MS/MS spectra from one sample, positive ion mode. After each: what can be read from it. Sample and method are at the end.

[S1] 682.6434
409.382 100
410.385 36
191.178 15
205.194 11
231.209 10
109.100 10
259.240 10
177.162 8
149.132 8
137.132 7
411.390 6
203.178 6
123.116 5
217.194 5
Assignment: Fragment formulas: 409.382 C30H49+, 259.240 C19H31+, 231.209 C17H27+, 205.194 C15H25+, 191.178 C14H23+, 109.100 C8H13+. Likely formula C46H80O2 ([M+NH4]+, ion C46H84NO2+). RT 1164 s.

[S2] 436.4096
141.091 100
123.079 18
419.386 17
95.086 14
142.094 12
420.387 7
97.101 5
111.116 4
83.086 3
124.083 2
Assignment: Ion formula C28H54NO2+; adduct and structure open. RT 1169 s.

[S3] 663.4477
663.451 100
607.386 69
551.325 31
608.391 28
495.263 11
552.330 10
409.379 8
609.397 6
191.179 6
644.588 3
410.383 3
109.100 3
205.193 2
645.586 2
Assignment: Main product ions: 607.386 C38H56O4P+, 551.325 C34H48O4P+. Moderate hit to Tris(2,4-di-tert-butylphenyl)phosphate, CC(C)(C)c1ccc(OP(=O)(Oc2ccc(C(C)(C)C)cc2C(C)(C)C)Oc2ccc(C(C)(C)C)cc2C(C)(C)C)c(C(C)(C)C)c1; C42H63O4P as [M+H]+. The formula is firmer than the structure. RT 1176 s.

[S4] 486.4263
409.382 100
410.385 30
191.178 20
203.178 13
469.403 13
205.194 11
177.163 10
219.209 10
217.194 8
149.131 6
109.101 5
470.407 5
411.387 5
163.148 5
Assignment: Assigned ions: 469.403 C32H53O2+, 409.382 C30H49+, 205.194 C15H25+, 203.178 C15H23+, 191.178 C14H23+, 177.163 C13H21+. Likely formula C32H52O2 ([M+NH4]+, ion C32H56NO2+). RT 1170 s.
Candidates for C32H52O2 [M+NH4]+, with the chance of each: 19% lupeol acetate, C=C(C)C1CCC2(C)CCC3(C)C(CCC4C5(C)CCC(OC(C)=O)C(C)(C)C5CCC43C)C12; 12% taraxasterol acetate, C=C1CCC2(C)CCC3(C)C(CCC4C5(C)CCC(OC(C)=O)C(C)(C)C5CCC43C)C2C1C; 9% Germanicol acetate, CC(=O)OC1CCC2(C)C(CCC3(C)C2CCC2C4=CC(C)(C)CCC4(C)CCC23C)C1(C)C; 60% not listed

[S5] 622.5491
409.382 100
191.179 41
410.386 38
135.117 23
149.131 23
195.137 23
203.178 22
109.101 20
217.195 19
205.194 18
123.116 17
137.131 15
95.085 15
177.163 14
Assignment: Assigned ions: 409.382 C30H49+, 191.179 C14H23+. Likely formula C42H68O2 ([M+NH4]+, ion C42H72NO2+). Class: Prenol lipids. RT 1160 s.

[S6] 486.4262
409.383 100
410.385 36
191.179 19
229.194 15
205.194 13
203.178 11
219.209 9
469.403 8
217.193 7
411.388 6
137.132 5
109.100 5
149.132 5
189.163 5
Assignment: Assigned ions: 409.383 C30H49+, 229.194 C17H25+, 205.194 C15H25+, 191.179 C14H23+. Likely formula C32H52O2 ([M+NH4]+, ion C32H56NO2+). Class: Prenol lipids. RT 1166 s.
Candidates for C32H52O2 [M+NH4]+, with the chance of each: 19% lupeol acetate, C=C(C)C1CCC2(C)CCC3(C)C(CCC4C5(C)CCC(OC(C)=O)C(C)(C)C5CCC43C)C12; 12% taraxasterol acetate, C=C1CCC2(C)CCC3(C)C(CCC4C5(C)CCC(OC(C)=O)C(C)(C)C5CCC43C)C2C1C; 9% Germanicol acetate, CC(=O)OC1CCC2(C)C(CCC3(C)C2CCC2C4=CC(C)(C)CCC4(C)CCC23C)C1(C)C; 60% not listed

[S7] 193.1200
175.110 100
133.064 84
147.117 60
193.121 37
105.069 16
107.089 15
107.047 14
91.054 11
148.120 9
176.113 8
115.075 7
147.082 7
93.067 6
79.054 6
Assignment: Fragment formulas: 175.110 C12H15O+, 147.117 C11H15+, 133.064 C9H9O+, 107.047 C7H7O+, 105.069 C8H9+, 91.054 C7H7+. Ion formula C12H17O2+; adduct and structure open. RT 1183 s.

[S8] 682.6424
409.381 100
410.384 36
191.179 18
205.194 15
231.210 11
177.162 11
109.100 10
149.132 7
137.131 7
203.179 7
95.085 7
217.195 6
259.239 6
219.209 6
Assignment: Main product ions: 409.381 C30H49+, 191.179 C14H23+. Likely formula C46H80O2 ([M+NH4]+, ion C46H84NO2+). RT 1165 s.

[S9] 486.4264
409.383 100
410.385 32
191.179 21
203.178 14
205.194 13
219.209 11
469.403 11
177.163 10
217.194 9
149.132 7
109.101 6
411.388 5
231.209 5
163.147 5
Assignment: Fragment formulas: 409.383 C30H49+, 191.179 C14H23+. Likely formula C32H52O2 ([M+NH4]+, ion C32H56NO2+). Class: Prenol lipids. RT 1168 s.
Candidates for C32H52O2 [M+NH4]+, with the chance of each: 19% lupeol acetate, C=C(C)C1CCC2(C)CCC3(C)C(CCC4C5(C)CCC(OC(C)=O)C(C)(C)C5CCC43C)C12; 12% taraxasterol acetate, C=C1CCC2(C)CCC3(C)C(CCC4C5(C)CCC(OC(C)=O)C(C)(C)C5CCC43C)C2C1C; 9% Germanicol acetate, CC(=O)OC1CCC2(C)C(CCC3(C)C2CCC2C4=CC(C)(C)CCC4(C)CCC23C)C1(C)C; 60% not listed

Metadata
Acquired on: Maxis II q-TOF
Preparation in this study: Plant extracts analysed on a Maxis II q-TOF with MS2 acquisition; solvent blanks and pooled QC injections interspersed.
Run details: run type: pooled QC
Dataset: Various plant parts
